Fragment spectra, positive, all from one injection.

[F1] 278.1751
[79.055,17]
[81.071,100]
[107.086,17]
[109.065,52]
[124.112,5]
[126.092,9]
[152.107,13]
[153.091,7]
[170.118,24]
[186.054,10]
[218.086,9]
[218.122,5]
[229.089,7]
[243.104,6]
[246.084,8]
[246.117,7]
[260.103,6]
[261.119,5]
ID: No confident match or formula. Retention time: 393 s.

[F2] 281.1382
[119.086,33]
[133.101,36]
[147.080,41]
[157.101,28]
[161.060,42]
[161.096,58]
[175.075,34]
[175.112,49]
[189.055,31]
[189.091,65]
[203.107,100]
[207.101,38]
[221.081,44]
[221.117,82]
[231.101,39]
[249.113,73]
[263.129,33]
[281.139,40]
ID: Composition C15H21O5+; not identified further. Retention time: 398 s.
Annotated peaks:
- 119.086 C9H11+
- 133.101 C10H13+
- 147.080 C10H11O+
- 157.101 C12H13+
- 161.060 C10H9O2+
- 161.096 C11H13O+
- 175.075 C11H11O2+
- 175.112 C12H15O+
- 189.091 C12H13O2+ (C3H8O3 lost)
- 203.107 C13H15O2+ (C2H6O3 lost)
- 207.101 C12H15O3+ (C3H6O2 lost)
- 221.081 C12H13O4+ (C3H8O lost)
- 231.101 C14H15O3+ (CH6O2 lost)
- 249.113 C14H17O4+ (CH4O lost)
- 263.129 C15H19O4+ (H2O lost)
- 281.139 C15H21O5+ (precursor)

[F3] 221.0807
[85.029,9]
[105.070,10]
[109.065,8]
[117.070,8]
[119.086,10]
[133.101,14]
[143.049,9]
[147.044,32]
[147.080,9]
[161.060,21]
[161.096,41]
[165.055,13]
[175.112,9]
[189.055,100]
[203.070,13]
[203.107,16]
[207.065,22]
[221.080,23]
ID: Composition C12H13O4+; not identified further. Retention time: 398 s.
Annotated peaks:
- 85.029 C4H5O2+
- 105.070 C8H9+
- 109.065 C7H9O+
- 117.070 C9H9+
- 119.086 C9H11+
- 133.101 C10H13+ (C2O4 lost)
- 143.049 C10H7O+ (C2H6O3 lost)
- 147.044 C9H7O2+ (C3H6O2 lost)
- 147.080 C10H11O+ (C2H2O3 lost)
- 161.060 C10H9O2+ (C2H4O2 lost)
- 165.055 C9H9O3+ (C3H4O lost)
- 189.055 C11H9O3+ (CH4O lost)
- 203.070 C12H11O3+ (H2O lost)
- 207.065 C11H11O4+ (CH2 lost)
- 221.080 C12H13O4+ (precursor)

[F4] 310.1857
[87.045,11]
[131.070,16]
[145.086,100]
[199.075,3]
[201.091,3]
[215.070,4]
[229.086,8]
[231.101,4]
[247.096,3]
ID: C13H28NO7+; most likely C13H24O7 as [M+NH4]+. No structure assigned. Retention time: 403 s.
Annotated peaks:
- 87.045 C4H7O2+
- 131.070 C6H11O3+
- 145.086 C7H13O3+

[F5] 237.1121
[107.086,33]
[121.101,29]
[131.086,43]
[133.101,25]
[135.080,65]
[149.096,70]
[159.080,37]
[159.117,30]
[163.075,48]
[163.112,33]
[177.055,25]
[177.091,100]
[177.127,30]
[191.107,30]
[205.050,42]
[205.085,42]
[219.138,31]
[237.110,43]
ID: Composition C13H17O4+; not identified further. Retention time: 406 s.
Annotated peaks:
- 107.086 C8H11+
- 121.101 C9H13+
- 131.086 C10H11+
- 133.101 C10H13+
- 135.080 C9H11O+
- 149.096 C10H13O+ (C3H4O3 lost)
- 159.080 C11H11O+ (C2H6O3 lost)
- 159.117 C12H15+ (CH2O4 lost)
- 163.075 C10H11O2+ (C3H6O2 lost)
- 163.112 C11H15O+ (C2H2O3 lost)
- 177.055 C10H9O3+ (C3H8O lost)
- 177.091 C11H13O2+ (C2H4O2 lost)
- 191.107 C12H15O2+ (CH2O2 lost)
- 237.110 C13H17O4+ (precursor)

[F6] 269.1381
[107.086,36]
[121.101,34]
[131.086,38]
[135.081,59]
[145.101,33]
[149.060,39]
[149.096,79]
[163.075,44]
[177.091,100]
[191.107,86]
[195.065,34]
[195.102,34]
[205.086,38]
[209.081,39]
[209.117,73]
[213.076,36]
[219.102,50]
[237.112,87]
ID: C14H21O5+; most likely C14H20O5 as [M+H]+. No structure assigned. Retention time: 411 s.
Annotated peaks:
- 107.086 C8H11+
- 121.101 C9H13+
- 131.086 C10H11+
- 135.081 C9H11O+
- 145.101 C11H13+
- 149.060 C9H9O2+
- 149.096 C10H13O+
- 163.075 C10H11O2+
- 177.091 C11H13O2+ (C3H8O3 lost)
- 191.107 C12H15O2+ (C2H6O3 lost)
- 195.065 C10H11O4+ (C4H10O lost)
- 195.102 C11H15O3+ (C3H6O2 lost)
- 205.086 C12H13O3+ (C2H8O2 lost)
- 209.081 C11H13O4+ (C3H8O lost)
- 213.076 C10H13O5+ (C4H8 lost)
- 219.102 C13H15O3+ (CH6O2 lost)
- 237.112 C13H17O4+ (CH4O lost)

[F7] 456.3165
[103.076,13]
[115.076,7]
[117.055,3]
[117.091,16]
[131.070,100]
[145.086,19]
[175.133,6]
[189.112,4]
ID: C21H46NO9+; most likely C21H42O9 as [M+NH4]+. No structure assigned. Retention time: 414 s.
Annotated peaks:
- 103.076 C5H11O2+
- 115.076 C6H11O2+
- 117.091 C6H13O2+
- 131.070 C6H11O3+
- 145.086 C7H13O3+
- 175.133 C9H19O3+

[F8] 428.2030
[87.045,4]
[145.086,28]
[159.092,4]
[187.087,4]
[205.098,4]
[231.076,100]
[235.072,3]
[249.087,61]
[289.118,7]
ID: No annotation. Retention time: 416 s.

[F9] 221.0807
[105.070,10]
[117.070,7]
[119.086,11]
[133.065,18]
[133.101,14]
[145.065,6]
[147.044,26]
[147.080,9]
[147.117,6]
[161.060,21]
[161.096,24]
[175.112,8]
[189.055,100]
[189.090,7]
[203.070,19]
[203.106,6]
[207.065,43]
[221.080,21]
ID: Composition C12H13O4+; not identified further. Retention time: 418 s.
Annotated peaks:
- 105.070 C8H9+
- 117.070 C9H9+
- 119.086 C9H11+
- 133.065 C9H9O+ (C3H4O3 lost)
- 133.101 C10H13+ (C2O4 lost)
- 145.065 C10H9O+ (C2H4O3 lost)
- 147.044 C9H7O2+ (C3H6O2 lost)
- 147.080 C10H11O+ (C2H2O3 lost)
- 161.060 C10H9O2+ (C2H4O2 lost)
- 189.055 C11H9O3+ (CH4O lost)
- 203.070 C12H11O3+ (H2O lost)
- 207.065 C11H11O4+ (CH2 lost)
- 221.080 C12H13O4+ (precursor)

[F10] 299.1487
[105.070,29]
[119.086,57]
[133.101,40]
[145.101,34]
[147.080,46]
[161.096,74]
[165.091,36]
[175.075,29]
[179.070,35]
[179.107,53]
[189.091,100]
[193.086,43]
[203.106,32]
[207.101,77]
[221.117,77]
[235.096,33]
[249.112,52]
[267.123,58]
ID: C15H23O6+; most likely C15H22O6 as [M+H]+. No structure assigned. Retention time: 425 s.
Annotated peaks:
- 105.070 C8H9+
- 119.086 C9H11+
- 133.101 C10H13+
- 145.101 C11H13+
- 147.080 C10H11O+
- 161.096 C11H13O+
- 165.091 C10H13O2+
- 179.070 C10H11O3+
- 179.107 C11H15O2+
- 189.091 C12H13O2+
- 193.086 C11H13O3+
- 203.106 C13H15O2+ (C2H8O4 lost)
- 207.101 C12H15O3+ (C3H8O3 lost)
- 249.112 C14H17O4+ (CH6O2 lost)
- 267.123 C14H19O5+ (CH4O lost)

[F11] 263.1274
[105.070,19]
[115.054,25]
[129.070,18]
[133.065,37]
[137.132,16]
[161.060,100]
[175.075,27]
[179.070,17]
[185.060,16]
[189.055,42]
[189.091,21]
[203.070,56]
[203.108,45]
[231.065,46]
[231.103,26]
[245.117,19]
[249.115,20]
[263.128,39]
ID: Composition C15H19O4+; not identified further. Retention time: 426 s.
Annotated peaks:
- 105.070 C8H9+
- 115.054 C9H7+
- 129.070 C10H9+
- 133.065 C9H9O+
- 161.060 C10H9O2+
- 175.075 C11H11O2+ (C4H8O2 lost)
- 179.070 C10H11O3+ (C5H8O lost)
- 185.060 C12H9O2+ (C3H10O2 lost)
- 189.055 C11H9O3+ (C4H10O lost)
- 189.091 C12H13O2+ (C3H6O2 lost)
- 203.070 C12H11O3+ (C3H8O lost)
- 203.108 C13H15O2+ (C2H4O2 lost)
- 231.103 C14H15O3+ (CH4O lost)
- 263.128 C15H19O4+ (precursor)

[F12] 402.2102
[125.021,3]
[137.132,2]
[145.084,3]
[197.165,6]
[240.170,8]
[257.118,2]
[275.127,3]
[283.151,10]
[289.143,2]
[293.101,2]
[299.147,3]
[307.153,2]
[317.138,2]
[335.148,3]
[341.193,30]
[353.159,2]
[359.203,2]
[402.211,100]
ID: No confident match or formula. Retention time: 427 s.

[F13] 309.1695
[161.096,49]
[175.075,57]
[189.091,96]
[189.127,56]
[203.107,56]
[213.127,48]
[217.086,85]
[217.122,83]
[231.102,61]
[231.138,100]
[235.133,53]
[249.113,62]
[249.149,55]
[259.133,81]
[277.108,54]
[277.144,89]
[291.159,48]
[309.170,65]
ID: Composition C17H25O5+; not identified further. Retention time: 436 s.
Annotated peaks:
- 161.096 C11H13O+
- 175.075 C11H11O2+
- 189.091 C12H13O2+
- 189.127 C13H17O+
- 203.107 C13H15O2+
- 213.127 C15H17O+ (C2H8O4 lost)
- 231.102 C14H15O3+ (C3H10O2 lost)
- 231.138 C15H19O2+ (C2H6O3 lost)
- 235.133 C14H19O3+ (C3H6O2 lost)
- 249.113 C14H17O4+ (C3H8O lost)
- 249.149 C15H21O3+ (C2H4O2 lost)
- 259.133 C16H19O3+ (CH6O2 lost)
- 277.144 C16H21O4+ (CH4O lost)
- 291.159 C17H23O4+ (H2O lost)
- 309.170 C17H25O5+ (precursor)

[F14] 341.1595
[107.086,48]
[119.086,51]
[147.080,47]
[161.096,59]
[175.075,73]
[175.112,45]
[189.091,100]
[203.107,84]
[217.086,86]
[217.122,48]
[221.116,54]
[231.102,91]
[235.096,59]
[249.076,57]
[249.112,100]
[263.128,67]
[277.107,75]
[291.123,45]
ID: C17H25O7+; most likely C17H24O7 as [M+H]+. No structure assigned. Retention time: 441 s.
Annotated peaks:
- 107.086 C8H11+
- 119.086 C9H11+
- 147.080 C10H11O+
- 161.096 C11H13O+
- 175.075 C11H11O2+
- 175.112 C12H15O+
- 189.091 C12H13O2+
- 203.107 C13H15O2+
- 231.102 C14H15O3+
- 249.112 C14H17O4+ (C3H8O3 lost)
- 263.128 C15H19O4+ (C2H6O3 lost)
- 277.107 C15H17O5+ (C2H8O2 lost)
- 291.123 C16H19O5+ (CH6O2 lost)

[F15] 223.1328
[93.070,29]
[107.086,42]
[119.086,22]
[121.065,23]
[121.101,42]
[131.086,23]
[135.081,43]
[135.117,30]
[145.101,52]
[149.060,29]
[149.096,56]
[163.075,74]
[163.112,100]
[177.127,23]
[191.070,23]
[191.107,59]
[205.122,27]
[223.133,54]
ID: Composition C13H19O3+; not identified further. Retention time: 447 s.
Annotated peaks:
- 93.070 C7H9+
- 107.086 C8H11+
- 119.086 C9H11+
- 121.065 C8H9O+
- 121.101 C9H13+
- 131.086 C10H11+ (C3H8O3 lost)
- 135.081 C9H11O+ (C4H8O2 lost)
- 135.117 C10H15+ (C3H4O3 lost)
- 145.101 C11H13+ (C2H6O3 lost)
- 149.060 C9H9O2+ (C4H10O lost)
- 149.096 C10H13O+ (C3H6O2 lost)
- 163.075 C10H11O2+ (C3H8O lost)
- 163.112 C11H15O+ (C2H4O2 lost)
- 177.127 C12H17O+ (CH2O2 lost)
- 191.107 C12H15O2+ (CH4O lost)
- 205.122 C13H17O2+ (H2O lost)
- 223.133 C13H19O3+ (precursor)

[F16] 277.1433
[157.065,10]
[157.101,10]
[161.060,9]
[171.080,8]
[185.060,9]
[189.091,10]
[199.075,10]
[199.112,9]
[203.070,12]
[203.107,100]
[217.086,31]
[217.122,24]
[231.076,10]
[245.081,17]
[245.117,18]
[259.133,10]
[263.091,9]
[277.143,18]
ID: Composition C16H21O4+; not identified further. Retention time: 451 s.
Annotated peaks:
- 157.065 C11H9O+
- 157.101 C12H13+
- 161.060 C10H9O2+
- 171.080 C12H11O+
- 189.091 C12H13O2+ (C4H8O2 lost)
- 199.075 C13H11O2+ (C3H10O2 lost)
- 199.112 C14H15O+ (C2H6O3 lost)
- 203.107 C13H15O2+ (C3H6O2 lost)
- 217.086 C13H13O3+ (C3H8O lost)
- 245.117 C15H17O3+ (CH4O lost)
- 277.143 C16H21O4+ (precursor)

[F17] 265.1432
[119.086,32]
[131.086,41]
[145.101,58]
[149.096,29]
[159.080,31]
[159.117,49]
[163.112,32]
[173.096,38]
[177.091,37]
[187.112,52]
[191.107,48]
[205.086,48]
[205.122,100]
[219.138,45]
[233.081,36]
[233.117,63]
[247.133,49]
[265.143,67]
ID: Composition C15H21O4+; not identified further. Retention time: 452 s.
Annotated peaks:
- 119.086 C9H11+
- 131.086 C10H11+
- 145.101 C11H13+
- 149.096 C10H13O+
- 159.080 C11H11O+
- 159.117 C12H15+
- 163.112 C11H15O+
- 173.096 C12H13O+ (C3H8O3 lost)
- 177.091 C11H13O2+ (C4H8O2 lost)
- 187.112 C13H15O+ (C2H6O3 lost)
- 191.107 C12H15O2+ (C3H6O2 lost)
- 205.086 C12H13O3+ (C3H8O lost)
- 205.122 C13H17O2+ (C2H4O2 lost)
- 219.138 C14H19O2+ (CH2O2 lost)
- 265.143 C15H21O4+ (precursor)

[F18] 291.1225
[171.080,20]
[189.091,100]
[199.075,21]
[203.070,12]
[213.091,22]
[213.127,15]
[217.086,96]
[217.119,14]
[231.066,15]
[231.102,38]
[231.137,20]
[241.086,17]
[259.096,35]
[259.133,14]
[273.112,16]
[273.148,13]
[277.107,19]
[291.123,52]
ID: Composition C16H19O5+; not identified further. Retention time: 453 s.
Annotated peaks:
- 171.080 C12H11O+
- 189.091 C12H13O2+
- 199.075 C13H11O2+ (C3H8O3 lost)
- 203.070 C12H11O3+ (C4H8O2 lost)
- 213.091 C14H13O2+ (C2H6O3 lost)
- 217.086 C13H13O3+ (C3H6O2 lost)
- 231.066 C13H11O4+ (C3H8O lost)
- 231.102 C14H15O3+ (C2H4O2 lost)
- 241.086 C15H13O3+ (CH6O2 lost)
- 259.096 C15H15O4+ (CH4O lost)
- 273.112 C16H17O4+ (H2O lost)
- 291.123 C16H19O5+ (precursor)

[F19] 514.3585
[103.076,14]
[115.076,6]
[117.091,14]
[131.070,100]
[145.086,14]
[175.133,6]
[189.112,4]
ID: C24H52NO10+; most likely C24H48O10 as [M+NH4]+. No structure assigned. Likely class: Organooxygen compounds. Retention time: 459 s.
Annotated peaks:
- 103.076 C5H11O2+
- 115.076 C6H11O2+
- 117.091 C6H13O2+
- 131.070 C6H11O3+
- 145.086 C7H13O3+
- 175.133 C9H19O3+
- 189.112 C9H17O4+
Chance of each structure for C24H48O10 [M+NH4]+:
- CC(O)COC(C)COC(C)COC(C)COC(C)COC(C)COC(C)COC(C)C(=O)O (in silico) 13%
- CC(O)COC(C)COC(C)COC(C)COC(C)COC(C)COC(C)COCCC(=O)O 10%
- CC(O)COC(C)COC(C)COC(C)C(=O)OC(C)COC(C)COC(C)COC(C)CO 4%
- none of these 73%

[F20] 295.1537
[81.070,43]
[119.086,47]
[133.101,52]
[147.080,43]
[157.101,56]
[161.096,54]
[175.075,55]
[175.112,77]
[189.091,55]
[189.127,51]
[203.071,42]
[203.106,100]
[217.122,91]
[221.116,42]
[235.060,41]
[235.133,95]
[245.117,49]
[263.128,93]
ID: Composition C16H23O5+; not identified further. Retention time: 459 s.
Annotated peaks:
- 81.070 C6H9+
- 119.086 C9H11+
- 133.101 C10H13+
- 147.080 C10H11O+
- 157.101 C12H13+
- 161.096 C11H13O+
- 175.075 C11H11O2+
- 175.112 C12H15O+
- 189.091 C12H13O2+
- 189.127 C13H17O+
- 203.106 C13H15O2+ (C3H8O3 lost)
- 217.122 C14H17O2+ (C2H6O3 lost)
- 235.133 C14H19O3+ (C2H4O2 lost)
- 245.117 C15H17O3+ (CH6O2 lost)
- 263.128 C15H19O4+ (CH4O lost)

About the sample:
Source given for the study: environmental samples
MS platform: Q Exactive
Preparation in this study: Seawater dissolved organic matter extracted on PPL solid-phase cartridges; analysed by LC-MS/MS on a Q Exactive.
Setting: coastal survey (MBHUI)
Extract: PPL solid phase extraction
Material: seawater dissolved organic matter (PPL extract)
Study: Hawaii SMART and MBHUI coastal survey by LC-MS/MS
